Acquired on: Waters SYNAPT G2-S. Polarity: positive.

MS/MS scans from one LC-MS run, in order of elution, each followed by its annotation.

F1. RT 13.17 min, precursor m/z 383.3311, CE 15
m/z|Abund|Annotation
79.0545|3|C6H7+
81.0709|6|C6H9+
93.0703|2|C7H9+
95.0858|4|C7H11+
105.0699|3|C8H9+
121.1037|2|
129.0707|2|C10H9+
142.0777|3|C11H10+•
143.0836|1|
157.1011|6|C12H13+
209.1696|2|
365.3209|5|C27H41+ (loss of H2O)
366.3237|2|
383.3312|100|C27H43O+ (precursor)
Call: Tentative composition C27H43O+.

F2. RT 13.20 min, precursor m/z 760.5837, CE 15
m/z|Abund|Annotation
86.0971|8|C5H12N+
125.0008|5|C2H6O4P+
184.0742|100|C5H15NO4P+
185.0776|6|
760.5844|33|C42H83NO8P+ (precursor)
Call: Likely formula C42H82NO8P ([M+H]+, ion C42H83NO8P+). Likely class: Glycerophospholipids.

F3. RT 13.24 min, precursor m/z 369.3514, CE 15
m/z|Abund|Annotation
91.0548|54|C7H7+
95.0866|49|C7H11+
105.0703|73|C8H9+
107.0852|27|C8H11+
119.0847|52|C9H11+
121.1020|29|C9H13+
123.1190|26|
131.0871|30|
133.1021|59|C10H13+
135.1162|26|C10H15+
147.1178|100|C11H15+
149.1327|26|C11H17+
161.1329|81|C12H17+
369.3506|84|C27H45+ (precursor)
Call: Composition C27H45+; not identified further. Likely class: Steroids and steroid derivatives.

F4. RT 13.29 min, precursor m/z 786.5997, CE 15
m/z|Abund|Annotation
86.0970|9|C5H12N+
125.0003|6|C2H6O4P+
184.0741|100|C5H15NO4P+
185.0776|5|
786.5993|34|C44H85NO8P+ (precursor)
Call: Composition C44H85NO8P+; not identified further. Likely class: Glycerophospholipids.

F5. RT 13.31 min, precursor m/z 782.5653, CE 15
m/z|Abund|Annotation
86.0969|4|C5H12N+
107.0863|2|C8H11+
146.9826|7|C2H5NaO4P+
184.0742|36|
577.5184|13|
578.5203|7|
579.5233|2|
599.5007|35|
600.5031|17|
601.5081|4|
723.4925|32|C39H73NaO8P+ (loss of C3H9N)
724.4918|12|C38H72NNaO8P+ (loss of C4H10)
725.5002|4|
782.5647|100|C42H82NNaO8P+ (precursor)
Call: Composition C42H82NNaO8P+; not identified further. Likely class: Glycerophospholipids.

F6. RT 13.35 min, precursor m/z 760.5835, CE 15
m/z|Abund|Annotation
86.0972|8|C5H12N+
125.0006|6|C2H6O4P+
184.0741|100|C5H15NO4P+
185.0773|6|
760.5833|33|C42H83NO8P+ (precursor)
Call: Likely formula C42H82NO8P ([M+H]+, ion C42H83NO8P+). Likely class: Glycerophospholipids.

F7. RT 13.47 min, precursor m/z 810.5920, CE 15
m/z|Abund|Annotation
86.0967|8|C5H12N+
89.0603|2|
125.0008|8|C2H6O4P+
184.0742|100|C5H15NO4P+
185.0770|4|
324.7942|2|
626.5140|2|
810.5933|11|C46H85NO8P+ (precursor)
Call: Likely formula C46H84NO8P ([M+H]+, ion C46H85NO8P+).

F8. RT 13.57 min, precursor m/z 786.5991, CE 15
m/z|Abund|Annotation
86.0956|8|C5H12N+
125.0000|4|C2H6O4P+
166.0638|2|
184.0743|100|C5H15NO4P+
185.0760|4|
666.3323|3|
786.5967|23|C44H85NO8P+ (precursor)
Call: PC 36:2, C44H84NO8P, [M+H]+; phosphatidylcholine by its class-specific fragments. Only the total of carbons and double bonds is known.

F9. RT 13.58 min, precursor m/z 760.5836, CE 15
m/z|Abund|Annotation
86.0969|7|C5H12N+
124.9993|4|
184.0742|100|C5H15NO4P+
185.0764|4|
565.8391|3|
708.5695|2|
760.5851|27|C42H83NO8P+ (precursor)
Call: [M+H]+ of PC 34:1, C42H82NO8P (rule-based lipid annotation).

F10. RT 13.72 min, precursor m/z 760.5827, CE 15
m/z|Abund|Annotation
86.0975|10|C5H12N+
124.9996|8|C2H6O4P+
145.0430|3|
184.0733|100|C5H15NO4P+
184.2194|3|
185.0777|9|
203.1729|3|
277.1060|2|
402.7776|3|
488.7243|2|
510.6628|3|
656.1155|3|
714.7765|4|
760.5804|25|C42H83NO8P+ (precursor)
Call: Level 3: PC 34:1 | C42H82NO8P | [M+H]+. Only the total of carbons and double bonds is known.

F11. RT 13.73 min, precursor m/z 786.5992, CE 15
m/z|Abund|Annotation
86.0969|6|C5H12N+
174.1931|3|
184.0739|100|C5H15NO4P+
185.0777|5|
290.7682|3|
503.3107|4|C26H48O7P+
532.5931|2|
670.6721|2|
786.5975|18|C44H85NO8P+ (precursor)
Call: [M+H]+ of PC 36:2, C44H84NO8P (rule-based lipid annotation).
